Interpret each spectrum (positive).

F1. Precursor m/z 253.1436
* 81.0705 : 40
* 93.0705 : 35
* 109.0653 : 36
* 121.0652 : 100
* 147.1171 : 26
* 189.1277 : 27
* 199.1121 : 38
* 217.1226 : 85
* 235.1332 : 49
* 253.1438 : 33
Composition C14H21O4+; not identified further. Confidence 1.00. Retention 9.5 min.
Assigned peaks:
253.1438 precursor
235.1332 C14H19O3+ (loss of H2O)
217.1226 C14H17O2+ (loss of 2 H2O)
199.1121 C14H15O+ (loss of 3 H2O)
189.1277 C13H17O+ (loss of CH2O2 + H2O)
147.1171 C11H15+
121.0652 C8H9O+
109.0653 C7H9O+
93.0705 C7H9+
81.0705 C6H9+

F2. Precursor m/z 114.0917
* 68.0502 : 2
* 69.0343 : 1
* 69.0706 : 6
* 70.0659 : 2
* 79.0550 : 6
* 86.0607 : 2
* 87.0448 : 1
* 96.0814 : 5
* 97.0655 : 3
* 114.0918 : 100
Composition C6H12NO+; not identified further. Confidence 1.00. Retention 9.3 min.
Assigned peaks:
114.0918 precursor
97.0655 C6H9O+ (loss of NH3)
96.0814 C6H10N+ (loss of H2O)
86.0607 C4H8NO+ (loss of C2H4)
79.0550 C6H7+ (loss of H2O + NH3)
70.0659 C4H8N+ (loss of C2H4O)
69.0706 C5H9+ (loss of CH3NO)
69.0343 C4H5O+ (loss of C2H7N)
68.0502 C4H6N+ (loss of C2H6O)

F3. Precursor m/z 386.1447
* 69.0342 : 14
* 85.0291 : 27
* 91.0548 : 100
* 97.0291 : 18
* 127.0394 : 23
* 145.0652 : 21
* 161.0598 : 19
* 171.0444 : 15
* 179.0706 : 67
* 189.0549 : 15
Likely formula C17H20O9 ([M+NH4]+, ion C17H24NO9+). Confidence 0.98. Retention 9.3 min.
Assigned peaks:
189.0549 C11H9O3+
179.0706 C10H11O3+
171.0444 C11H7O2+
161.0598 C10H9O2+
145.0652 C10H9O+
127.0394 C6H7O3+
97.0291 C5H5O2+
91.0548 C7H7+
85.0291 C4H5O2+
69.0342 C4H5O+

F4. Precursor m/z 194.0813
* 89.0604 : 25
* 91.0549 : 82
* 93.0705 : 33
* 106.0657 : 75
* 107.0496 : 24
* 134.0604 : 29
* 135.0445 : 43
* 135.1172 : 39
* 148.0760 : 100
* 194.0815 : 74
Likely formula C10H11NO3 ([M+H]+, ion C10H12NO3+). Confidence 0.77. Retention 8.9 min.
Assigned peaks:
194.0815 precursor
148.0760 C9H10NO+ (loss of CH2O2)
135.0445 C8H7O2+ (loss of C2H5NO)
134.0604 C8H8NO+ (loss of C2H4O2)
107.0496 C7H7O+ (loss of C3H5NO2)
106.0657 C7H8N+ (loss of C3H4O3)
93.0705 C7H9+
91.0549 C7H7+
89.0604 C4H9O2+

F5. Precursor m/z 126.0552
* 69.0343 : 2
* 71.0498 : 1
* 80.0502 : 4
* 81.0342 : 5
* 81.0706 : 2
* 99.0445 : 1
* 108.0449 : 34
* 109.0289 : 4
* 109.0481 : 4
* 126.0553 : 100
Composition C6H8NO2+; not identified further. Class: Phenols. Confidence 1.00. Retention 9.4 min.
Assigned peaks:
126.0553 precursor
109.0289 C6H5O2+ (loss of NH3)
108.0449 C6H6NO+ (loss of H2O)
81.0342 C5H5O+ (loss of CH3NO)
80.0502 C5H6N+ (loss of CH2O2)
69.0343 C4H5O+ (loss of C2H3NO)

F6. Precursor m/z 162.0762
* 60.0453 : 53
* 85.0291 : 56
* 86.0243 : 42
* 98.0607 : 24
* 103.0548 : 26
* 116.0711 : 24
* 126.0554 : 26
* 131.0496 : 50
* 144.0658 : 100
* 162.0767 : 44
Composition C6H12NO4+; not identified further. Confidence 1.00. Retention 10.0 min.
Possible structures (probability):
2-amino-3,4,5,6-tetrahydroxyhexanal, NC(C=O)C(O)C(O)C(O)CO as [M+H-H2O]+ (11%)
Glucosamine, NC1C(O)OC(CO)C(O)C1O as [M+H-H2O]+ (5%)
3-amino-2,3-dideoxy-scyllo-inosose, NC1CC(=O)C(O)C(O)C1O as [M+H]+ (3%)
none of these (81%)
Assigned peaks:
162.0767 precursor
144.0658 C6H10NO3+ (loss of H2O)
126.0554 C6H8NO2+ (loss of 2 H2O)
116.0711 C5H10NO2+ (loss of CH2O2)
98.0607 C5H8NO+ (loss of CH2O2 + H2O)
86.0243 C3H4NO2+ (loss of C3H8O2)
85.0291 C4H5O2+ (loss of C2H7NO2)
60.0453 C2H6NO+

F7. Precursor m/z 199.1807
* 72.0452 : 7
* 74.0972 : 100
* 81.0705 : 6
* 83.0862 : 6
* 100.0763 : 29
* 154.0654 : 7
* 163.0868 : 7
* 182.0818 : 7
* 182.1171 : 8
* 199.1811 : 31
Likely formula C11H22N2O ([M+H]+, ion C11H23N2O+). Class: Organic carbonic acids and derivatives. Confidence 0.94. Retention 8.8 min.
Possible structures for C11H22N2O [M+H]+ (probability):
3-cyclohexyl-1,1-diethylurea, CCN(CC)C(=O)NC1CCCCC1 (16%)
3-(cyclopentylmethyl)-1,1-diethylurea, CCN(CC)C(=O)NCC1CCCC1 (5%)
none of these (79%)
Assigned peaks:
199.1811 precursor
100.0763 C5H10NO+ (loss of C6H13N)
83.0862 C6H11+
81.0705 C6H9+
74.0972 C4H12N+
72.0452 C3H6NO+

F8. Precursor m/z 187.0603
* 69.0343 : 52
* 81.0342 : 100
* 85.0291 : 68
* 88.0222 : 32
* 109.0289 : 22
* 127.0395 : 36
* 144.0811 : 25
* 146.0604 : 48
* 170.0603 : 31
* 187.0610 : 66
Composition C8H11O5+; not identified further. Confidence 1.00. Retention 9.6 min.
Possible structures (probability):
CC(=O)OC1C2OCC(O2)C(O)C1O as [M+H-H2O]+ (15%)
CC(=O)OC1C(O)C2COC(O2)C1O as [M+H-H2O]+ (12%)
CC(=O)OC1C2OCC(O2)C2OC21 as [M+H]+ (3%)
none of these (70%)
Assigned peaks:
187.0610 precursor
127.0395 C6H7O3+ (loss of C2H4O2)
109.0289 C6H5O2+ (loss of C2H6O3)
85.0291 C4H5O2+
81.0342 C5H5O+
69.0343 C4H5O+

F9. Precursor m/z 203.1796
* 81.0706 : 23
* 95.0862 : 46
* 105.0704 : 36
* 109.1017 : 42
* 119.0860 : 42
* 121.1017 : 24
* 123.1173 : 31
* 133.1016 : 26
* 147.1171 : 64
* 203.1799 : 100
Composition C15H23+; not identified further. Confidence 1.00. Retention 9.5 min.
Assigned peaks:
203.1799 precursor
147.1171 C11H15+ (loss of C4H8)
133.1016 C10H13+ (loss of C5H10)
123.1173 C9H15+ (loss of C6H8)
121.1017 C9H13+ (loss of C6H10)
119.0860 C9H11+ (loss of C6H12)
109.1017 C8H13+ (loss of C7H10)
105.0704 C8H9+ (loss of C7H14)
95.0862 C7H11+
81.0706 C6H9+

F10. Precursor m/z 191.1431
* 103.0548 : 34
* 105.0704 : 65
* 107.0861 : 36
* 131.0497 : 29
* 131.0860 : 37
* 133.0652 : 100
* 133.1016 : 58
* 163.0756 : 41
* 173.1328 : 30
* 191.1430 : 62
Composition C13H19O+; not identified further. Confidence 1.00. Retention 9.3 min.
Assigned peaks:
191.1430 precursor
173.1328 C13H17+ (loss of H2O)
133.1016 C10H13+ (loss of C3H6O)
133.0652 C9H9O+ (loss of C4H10)
131.0860 C10H11+ (loss of C3H8O)
107.0861 C8H11+ (loss of C5H8O)
105.0704 C8H9+ (loss of C5H10O)
103.0548 C8H7+ (loss of C5H12O)

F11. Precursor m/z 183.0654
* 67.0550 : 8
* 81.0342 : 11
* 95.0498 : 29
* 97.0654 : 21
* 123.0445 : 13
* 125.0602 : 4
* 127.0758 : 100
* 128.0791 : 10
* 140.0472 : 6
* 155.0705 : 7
Composition C9H11O4+; not identified further. Confidence 1.00. Retention 9.0 min.
Assigned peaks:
155.0705 C8H11O3+ (loss of CO)
127.0758 C7H11O2+ (loss of C2O2)
125.0602 C7H9O2+ (loss of C2H2O2)
123.0445 C7H7O2+ (loss of C2H4O2)
97.0654 C6H9O+ (loss of C3H2O3)
95.0498 C6H7O+ (loss of C3H4O3)
81.0342 C5H5O+
67.0550 C5H7+

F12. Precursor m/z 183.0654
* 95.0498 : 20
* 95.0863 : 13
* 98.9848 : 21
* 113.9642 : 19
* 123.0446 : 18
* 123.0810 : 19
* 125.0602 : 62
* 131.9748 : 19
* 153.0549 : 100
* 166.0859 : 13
Likely formula C9H10O4 ([M+H]+, ion C9H11O4+). Confidence 0.90. Retention 9.9 min.
Assigned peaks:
153.0549 C8H9O3+ (loss of CH2O)
125.0602 C7H9O2+ (loss of C2H2O2)
123.0446 C7H7O2+ (loss of C2H4O2)
95.0863 C7H11+ (loss of C2O4)
95.0498 C6H7O+ (loss of C3H4O3)

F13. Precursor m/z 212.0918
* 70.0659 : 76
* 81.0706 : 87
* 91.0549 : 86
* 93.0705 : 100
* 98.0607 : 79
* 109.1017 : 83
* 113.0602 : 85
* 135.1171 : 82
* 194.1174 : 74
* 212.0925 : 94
Composition C10H14NO4+; not identified further. Confidence 1.00. Retention 9.8 min.
Assigned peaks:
212.0925 precursor
113.0602 C6H9O2+ (loss of C4H5NO2)
109.1017 C8H13+
98.0607 C5H8NO+
93.0705 C7H9+
91.0549 C7H7+
81.0706 C6H9+
70.0659 C4H8N+

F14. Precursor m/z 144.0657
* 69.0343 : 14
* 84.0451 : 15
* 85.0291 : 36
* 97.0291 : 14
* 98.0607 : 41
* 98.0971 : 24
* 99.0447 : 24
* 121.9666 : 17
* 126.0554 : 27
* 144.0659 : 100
Composition C6H10NO3+; not identified further. Possibly formed in the source. Confidence 0.99. Retention 8.8 min.
Assigned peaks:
144.0659 precursor
126.0554 C6H8NO2+ (loss of H2O)
99.0447 C5H7O2+ (loss of CH3NO)
98.0607 C5H8NO+ (loss of CH2O2)
97.0291 C5H5O2+ (loss of CH5NO)
85.0291 C4H5O2+ (loss of C2H5NO)
84.0451 C4H6NO+ (loss of C2H4O2)
69.0343 C4H5O+ (loss of C2H5NO2)

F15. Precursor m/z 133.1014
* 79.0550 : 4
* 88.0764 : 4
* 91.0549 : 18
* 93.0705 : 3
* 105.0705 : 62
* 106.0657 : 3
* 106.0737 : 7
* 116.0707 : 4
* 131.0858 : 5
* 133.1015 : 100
Composition C10H13+; not identified further. Class: Benzene and substituted derivatives. Confidence 1.00. Retention 10.1 min.
Assigned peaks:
133.1015 precursor
105.0705 C8H9+ (loss of C2H4)
93.0705 C7H9+ (loss of C3H4)
91.0549 C7H7+ (loss of C3H6)
79.0550 C6H7+ (loss of C4H6)

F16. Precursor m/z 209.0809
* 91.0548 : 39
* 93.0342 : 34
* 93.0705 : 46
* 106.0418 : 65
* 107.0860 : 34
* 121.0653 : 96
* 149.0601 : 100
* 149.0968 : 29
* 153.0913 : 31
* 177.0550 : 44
Composition C11H13O4+; not identified further. Confidence 1.00. Retention 9.8 min.
Assigned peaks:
177.0550 C10H9O3+ (loss of CH4O)
153.0913 C9H13O2+ (loss of C2O2)
149.0601 C9H9O2+ (loss of C2H4O2)
121.0653 C8H9O+ (loss of C3H4O3)
107.0860 C8H11+
106.0418 C7H6O+•
93.0705 C7H9+
93.0342 C6H5O+
91.0548 C7H7+

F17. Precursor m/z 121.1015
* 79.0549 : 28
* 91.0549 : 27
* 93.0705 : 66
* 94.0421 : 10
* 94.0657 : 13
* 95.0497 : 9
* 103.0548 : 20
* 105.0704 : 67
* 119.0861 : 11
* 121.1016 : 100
Composition C9H13+; not identified further. Confidence 0.96. Retention 9.9 min.
Assigned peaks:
121.1016 precursor
105.0704 C8H9+ (loss of CH4)
93.0705 C7H9+ (loss of C2H4)
91.0549 C7H7+ (loss of C2H6)
79.0549 C6H7+ (loss of C3H6)

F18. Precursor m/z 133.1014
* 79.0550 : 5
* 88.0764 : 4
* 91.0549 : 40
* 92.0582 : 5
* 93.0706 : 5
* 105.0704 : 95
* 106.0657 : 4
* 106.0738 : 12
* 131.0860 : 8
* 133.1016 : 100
Composition C10H13+; not identified further. Class: Benzene and substituted derivatives. Confidence 1.00. Retention 9.3 min.
Assigned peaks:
133.1016 precursor
105.0704 C8H9+ (loss of C2H4)
93.0706 C7H9+ (loss of C3H4)
91.0549 C7H7+ (loss of C3H6)
79.0550 C6H7+ (loss of C4H6)

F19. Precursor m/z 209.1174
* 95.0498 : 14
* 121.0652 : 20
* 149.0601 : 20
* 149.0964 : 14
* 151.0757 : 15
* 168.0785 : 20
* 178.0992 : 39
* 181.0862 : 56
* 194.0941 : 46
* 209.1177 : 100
Composition C12H17O3+; not identified further. Confidence 1.00. Retention 10.0 min.
Possible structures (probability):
alpha-Asarone, CC=Cc1cc(OC)c(OC)cc1OC as [M+H]+ (9%)
Isoelemicin, CC=Cc1cc(OC)c(OC)c(OC)c1 as [M+H]+ (9%)
1-(3,4,5-trimethoxyphenyl)propan-2-ol, COc1cc(CC(C)O)cc(OC)c1OC as [M+H-H2O]+ (in silico) (3%)
none of these (79%)
Assigned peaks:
209.1177 precursor
194.0941 C11H14O3+•
181.0862 C10H13O3+ (loss of C2H4)
178.0992 C11H14O2+•
168.0785 C9H12O3+•
151.0757 C9H11O2+ (loss of C3H6O)
149.0964 C10H13O+ (loss of C2H4O2)
149.0601 C9H9O2+ (loss of C3H8O)
121.0652 C8H9O+ (loss of C4H8O2)
95.0498 C6H7O+

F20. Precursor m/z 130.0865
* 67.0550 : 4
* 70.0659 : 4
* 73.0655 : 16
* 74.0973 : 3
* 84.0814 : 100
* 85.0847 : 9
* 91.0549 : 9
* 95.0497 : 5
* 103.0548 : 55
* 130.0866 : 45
Likely formula C6H11NO2 ([M+H]+, ion C6H12NO2+). Confidence 0.91. Retention 9.4 min.
Assigned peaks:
130.0866 precursor
95.0497 C6H7O+ (loss of H2O + NH3)
84.0814 C5H10N+ (loss of CH2O2)
73.0655 C4H9O+ (loss of C2H3NO)
70.0659 C4H8N+ (loss of C2H4O2)
67.0550 C5H7+ (loss of CH5NO2)

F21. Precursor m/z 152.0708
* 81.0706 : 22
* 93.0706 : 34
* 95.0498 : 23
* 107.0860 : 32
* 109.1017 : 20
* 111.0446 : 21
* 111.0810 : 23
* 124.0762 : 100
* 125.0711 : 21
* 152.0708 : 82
Composition C8H10NO2+; not identified further. Confidence 0.98. Retention 10.1 min.
Assigned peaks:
152.0708 precursor
124.0762 C7H10NO+ (loss of CO)
111.0446 C6H7O2+ (loss of C2H3N)
95.0498 C6H7O+ (loss of C2H3NO)
93.0706 C7H9+ (loss of CHNO2)
81.0706 C6H9+ (loss of C2HNO2)

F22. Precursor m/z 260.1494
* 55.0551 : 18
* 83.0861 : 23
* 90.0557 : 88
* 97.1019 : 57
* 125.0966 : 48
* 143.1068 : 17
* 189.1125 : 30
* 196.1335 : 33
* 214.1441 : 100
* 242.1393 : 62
Likely formula C12H21NO5 ([M+H]+, ion C12H22NO5+). Class: Carboxylic acids and derivatives. Confidence 0.99. Retention 9.6 min.
Possible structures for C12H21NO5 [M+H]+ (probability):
CC(NC(=O)CCCCCCCC(=O)O)C(=O)O (in silico) (20%)
none of these (80%)
Assigned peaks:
242.1393 C12H20NO4+ (loss of H2O)
214.1441 C11H20NO3+ (loss of CH2O2)
196.1335 C11H18NO2+ (loss of CH2O2 + H2O)
189.1125 C9H17O4+ (loss of C3H5NO)
143.1068 C8H15O2+
125.0966 C8H13O+
97.1019 C7H13+
90.0557 C3H8NO2+
83.0861 C6H11+
55.0551 C4H7+

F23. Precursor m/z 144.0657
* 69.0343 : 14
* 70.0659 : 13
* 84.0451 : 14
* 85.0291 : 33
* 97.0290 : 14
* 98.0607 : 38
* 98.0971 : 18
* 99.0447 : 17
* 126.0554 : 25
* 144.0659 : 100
Composition C6H10NO3+; not identified further. Confidence 1.00. Retention 9.5 min.
Assigned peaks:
144.0659 precursor
126.0554 C6H8NO2+ (loss of H2O)
99.0447 C5H7O2+ (loss of CH3NO)
98.0607 C5H8NO+ (loss of CH2O2)
97.0290 C5H5O2+ (loss of CH5NO)
85.0291 C4H5O2+ (loss of C2H5NO)
84.0451 C4H6NO+ (loss of C2H4O2)
70.0659 C4H8N+ (loss of C2H2O3)
69.0343 C4H5O+ (loss of C2H5NO2)

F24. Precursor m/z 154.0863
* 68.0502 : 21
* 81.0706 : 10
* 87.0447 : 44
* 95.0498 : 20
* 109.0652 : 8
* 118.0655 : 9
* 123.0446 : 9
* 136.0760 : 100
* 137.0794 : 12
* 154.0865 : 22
Likely formula C8H11NO2 ([M+H]+, ion C8H12NO2+). Confidence 0.86. Retention 9.2 min.
Assigned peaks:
154.0865 precursor
136.0760 C8H10NO+ (loss of H2O)
123.0446 C7H7O2+ (loss of CH5N)
118.0655 C8H8N+ (loss of 2 H2O)
109.0652 C7H9O+ (loss of CH3NO)
95.0498 C6H7O+ (loss of C2H5NO)
87.0447 C4H7O2+ (loss of C4H5N)
81.0706 C6H9+ (loss of C2H3NO2)
68.0502 C4H6N+ (loss of C4H6O2)

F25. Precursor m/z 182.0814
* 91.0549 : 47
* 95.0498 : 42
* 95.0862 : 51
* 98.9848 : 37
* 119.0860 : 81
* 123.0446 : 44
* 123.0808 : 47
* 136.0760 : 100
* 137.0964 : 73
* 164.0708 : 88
Composition C9H12NO3+; not identified further. Confidence 0.99. Retention 10.1 min.
Assigned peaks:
164.0708 C9H10NO2+ (loss of H2O)
136.0760 C8H10NO+ (loss of CH2O2)
123.0808 C8H11O+ (loss of CHNO2)
123.0446 C7H7O2+ (loss of C2H5NO)
95.0862 C7H11+ (loss of C2HNO3)
95.0498 C6H7O+ (loss of C3H5NO2)
91.0549 C7H7+ (loss of C2H5NO3)

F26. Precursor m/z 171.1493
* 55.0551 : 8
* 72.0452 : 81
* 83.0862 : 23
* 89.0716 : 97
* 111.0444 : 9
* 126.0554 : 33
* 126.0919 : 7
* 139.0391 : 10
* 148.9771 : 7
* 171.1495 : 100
Likely formula C9H18N2O ([M+H]+, ion C9H19N2O+). Confidence 0.93. Retention 9.0 min.
Possible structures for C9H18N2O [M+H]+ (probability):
3-Cyclohexyl-1,1-dimethylurea, CN(C)C(=O)NC1CCCCC1 (20%)
none of these (80%)
Assigned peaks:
171.1495 precursor
126.0919 C7H12NO+ (loss of C2H7N)
89.0716 C3H9N2O+ (loss of C6H10)
83.0862 C6H11+ (loss of C3H8N2O)
72.0452 C3H6NO+ (loss of C6H13N)
55.0551 C4H7+

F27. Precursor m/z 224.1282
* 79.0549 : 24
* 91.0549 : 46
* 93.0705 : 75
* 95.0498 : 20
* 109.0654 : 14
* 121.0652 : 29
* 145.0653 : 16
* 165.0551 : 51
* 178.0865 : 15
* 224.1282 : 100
Composition C12H18NO3+; not identified further. Confidence 0.99. Retention 9.6 min.
Assigned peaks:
224.1282 precursor
178.0865 C10H12NO2+ (loss of C2H6O)
165.0551 C9H9O3+ (loss of C3H9N)
145.0653 C10H9O+ (loss of C2H9NO2)
121.0652 C8H9O+
109.0654 C7H9O+
95.0498 C6H7O+
93.0705 C7H9+
91.0549 C7H7+
79.0549 C6H7+

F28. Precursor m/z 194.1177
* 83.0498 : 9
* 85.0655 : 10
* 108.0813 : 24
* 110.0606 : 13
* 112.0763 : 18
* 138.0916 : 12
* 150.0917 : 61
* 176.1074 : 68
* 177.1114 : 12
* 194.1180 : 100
Composition C11H16NO2+; not identified further. Confidence 0.99. Retention 10.0 min.
Assigned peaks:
194.1180 precursor
176.1074 C11H14NO+ (loss of H2O)
150.0917 C9H12NO+ (loss of C2H4O)
138.0916 C8H12NO+ (loss of C3H4O)
112.0763 C6H10NO+ (loss of C5H6O)
110.0606 C6H8NO+ (loss of C5H8O)
108.0813 C7H10N+ (loss of C4H6O2)
85.0655 C5H9O+
83.0498 C5H7O+

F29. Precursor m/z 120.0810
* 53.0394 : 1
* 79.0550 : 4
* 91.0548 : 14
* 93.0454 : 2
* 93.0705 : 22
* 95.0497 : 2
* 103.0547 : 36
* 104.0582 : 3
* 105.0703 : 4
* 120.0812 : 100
Composition C8H10N+; not identified further. Possibly formed in the source. Confidence 1.00. Retention 8.9 min.
Assigned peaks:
120.0812 precursor
103.0547 C8H7+ (loss of NH3)
93.0705 C7H9+ (loss of HCN)
91.0548 C7H7+ (loss of CH3N)
79.0550 C6H7+ (loss of C2H3N)

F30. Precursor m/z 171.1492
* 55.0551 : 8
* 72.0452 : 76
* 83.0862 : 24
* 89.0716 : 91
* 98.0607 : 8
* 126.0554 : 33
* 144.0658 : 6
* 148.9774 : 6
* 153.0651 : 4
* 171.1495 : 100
Likely formula C9H18N2O ([M+H]+, ion C9H19N2O+). Confidence 0.94. Retention 9.8 min.
Possible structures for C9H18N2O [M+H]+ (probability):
3-Cyclohexyl-1,1-dimethylurea, CN(C)C(=O)NC1CCCCC1 (20%)
none of these (80%)
Assigned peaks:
171.1495 precursor
98.0607 C5H8NO+ (loss of C4H11N)
89.0716 C3H9N2O+ (loss of C6H10)
83.0862 C6H11+ (loss of C3H8N2O)
72.0452 C3H6NO+ (loss of C6H13N)
55.0551 C4H7+

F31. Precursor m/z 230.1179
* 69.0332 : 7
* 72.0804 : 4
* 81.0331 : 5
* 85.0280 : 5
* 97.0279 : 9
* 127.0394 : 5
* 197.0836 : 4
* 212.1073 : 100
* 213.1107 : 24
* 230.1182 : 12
Likely formula C14H15NO2 ([M+H]+, ion C14H16NO2+). Confidence 0.97. Retention 9.7 min.
Possible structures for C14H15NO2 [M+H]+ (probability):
4-[(2-hydroxy-2-phenylethyl)amino]phenol, Oc1ccc(NCC(O)c2ccccc2)cc1 (19%)
none of these (81%)
Assigned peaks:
230.1182 precursor
212.1073 C14H14NO+ (loss of H2O)
97.0279 C5H5O2+
85.0280 C4H5O2+
81.0331 C5H5O+
72.0804 C4H10N+
69.0332 C4H5O+

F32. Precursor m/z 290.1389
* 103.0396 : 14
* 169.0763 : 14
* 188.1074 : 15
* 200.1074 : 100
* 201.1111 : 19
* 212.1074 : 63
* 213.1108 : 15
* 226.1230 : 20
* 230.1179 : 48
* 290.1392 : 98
Composition C16H20NO4+; not identified further. Confidence 0.98. Retention 9.9 min.
Assigned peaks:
290.1392 precursor
230.1179 C14H16NO2+ (loss of C2H4O2)
226.1230 C15H16NO+ (loss of CH2O2 + H2O)
212.1074 C14H14NO+ (loss of C2H6O3)
200.1074 C13H14NO+ (loss of C3H6O3)
188.1074 C12H14NO+
103.0396 C4H7O3+

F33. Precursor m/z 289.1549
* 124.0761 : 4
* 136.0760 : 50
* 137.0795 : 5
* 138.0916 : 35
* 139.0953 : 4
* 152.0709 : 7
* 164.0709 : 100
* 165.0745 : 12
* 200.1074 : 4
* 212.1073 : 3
Composition C16H21N2O3+; not identified further. Confidence 1.00. Retention 10.1 min.
Assigned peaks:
200.1074 C13H14NO+ (loss of C3H7NO2)
164.0709 C9H10NO2+
152.0709 C8H10NO2+
138.0916 C8H12NO+
136.0760 C8H10NO+

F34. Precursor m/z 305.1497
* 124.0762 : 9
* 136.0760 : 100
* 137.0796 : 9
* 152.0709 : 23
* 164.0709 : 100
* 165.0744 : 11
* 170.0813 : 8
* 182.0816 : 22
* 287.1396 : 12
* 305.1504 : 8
Composition C16H21N2O4+; not identified further. Confidence 1.00. Retention 10.0 min.
Assigned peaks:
305.1504 precursor
287.1396 C16H19N2O3+ (loss of H2O)
182.0816 C9H12NO3+
170.0813 C8H12NO3+
164.0709 C9H10NO2+
152.0709 C8H10NO2+
136.0760 C8H10NO+
124.0762 C7H10NO+

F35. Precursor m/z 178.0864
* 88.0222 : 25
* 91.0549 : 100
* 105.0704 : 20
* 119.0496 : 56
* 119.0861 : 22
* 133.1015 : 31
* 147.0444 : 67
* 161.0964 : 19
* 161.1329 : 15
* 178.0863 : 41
Composition C10H12NO2+; not identified further. Confidence 0.99. Retention 9.4 min.
Possible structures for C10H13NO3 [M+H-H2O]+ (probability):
Tyrosine methyl ester, COC(=O)C(N)Cc1ccc(O)cc1 (4%)
N-Methyltyrosine, CNC(Cc1ccc(O)cc1)C(=O)O (4%)
N-Acetyldopamine, CC(=O)NCCc1ccc(O)c(O)c1 (3%)
none of these (89%)
Assigned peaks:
178.0863 precursor
147.0444 C9H7O2+ (loss of CH5N)
119.0861 C9H11+ (loss of CHNO2)
119.0496 C8H7O+ (loss of C2H5NO)
105.0704 C8H9+ (loss of C2H3NO2)
91.0549 C7H7+ (loss of C3H5NO2)

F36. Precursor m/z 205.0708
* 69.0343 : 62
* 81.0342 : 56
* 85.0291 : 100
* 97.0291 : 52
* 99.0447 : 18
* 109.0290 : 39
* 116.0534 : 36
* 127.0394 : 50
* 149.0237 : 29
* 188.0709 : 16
Composition C8H13O6+; not identified further. Confidence 0.99. Retention 9.8 min.
Assigned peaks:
127.0394 C6H7O3+ (loss of C2H6O3)
109.0290 C6H5O2+ (loss of C2H8O4)
99.0447 C5H7O2+
97.0291 C5H5O2+
85.0291 C4H5O2+
81.0342 C5H5O+
69.0343 C4H5O+

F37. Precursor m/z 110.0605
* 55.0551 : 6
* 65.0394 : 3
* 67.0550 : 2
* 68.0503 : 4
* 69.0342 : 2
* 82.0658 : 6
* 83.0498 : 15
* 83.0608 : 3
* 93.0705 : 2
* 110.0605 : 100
Composition C6H8NO+; not identified further. Confidence 0.95. Retention 8.8 min.
Assigned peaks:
110.0605 precursor
83.0498 C5H7O+ (loss of HCN)
82.0658 C5H8N+ (loss of CO)
69.0342 C4H5O+ (loss of C2H3N)
68.0503 C4H6N+ (loss of C2H2O)
67.0550 C5H7+ (loss of HNCO)
65.0394 C5H5+ (loss of CH3NO)
55.0551 C4H7+ (loss of C2HNO)

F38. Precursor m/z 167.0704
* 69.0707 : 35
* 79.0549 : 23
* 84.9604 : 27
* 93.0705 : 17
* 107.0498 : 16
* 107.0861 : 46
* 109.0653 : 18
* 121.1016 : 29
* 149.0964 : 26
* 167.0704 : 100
Composition C9H11O3+; not identified further. Confidence 0.99. Retention 9.2 min.
Assigned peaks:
167.0704 precursor
109.0653 C7H9O+ (loss of C2H2O2)
107.0498 C7H7O+ (loss of C2H4O2)
93.0705 C7H9+ (loss of C2H2O3)
79.0549 C6H7+ (loss of C3H4O3)
69.0707 C5H9+ (loss of C4H2O3)

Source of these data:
Species: Cyrtopodium glutiniferum
MS platform: Q Exactive Plus
Study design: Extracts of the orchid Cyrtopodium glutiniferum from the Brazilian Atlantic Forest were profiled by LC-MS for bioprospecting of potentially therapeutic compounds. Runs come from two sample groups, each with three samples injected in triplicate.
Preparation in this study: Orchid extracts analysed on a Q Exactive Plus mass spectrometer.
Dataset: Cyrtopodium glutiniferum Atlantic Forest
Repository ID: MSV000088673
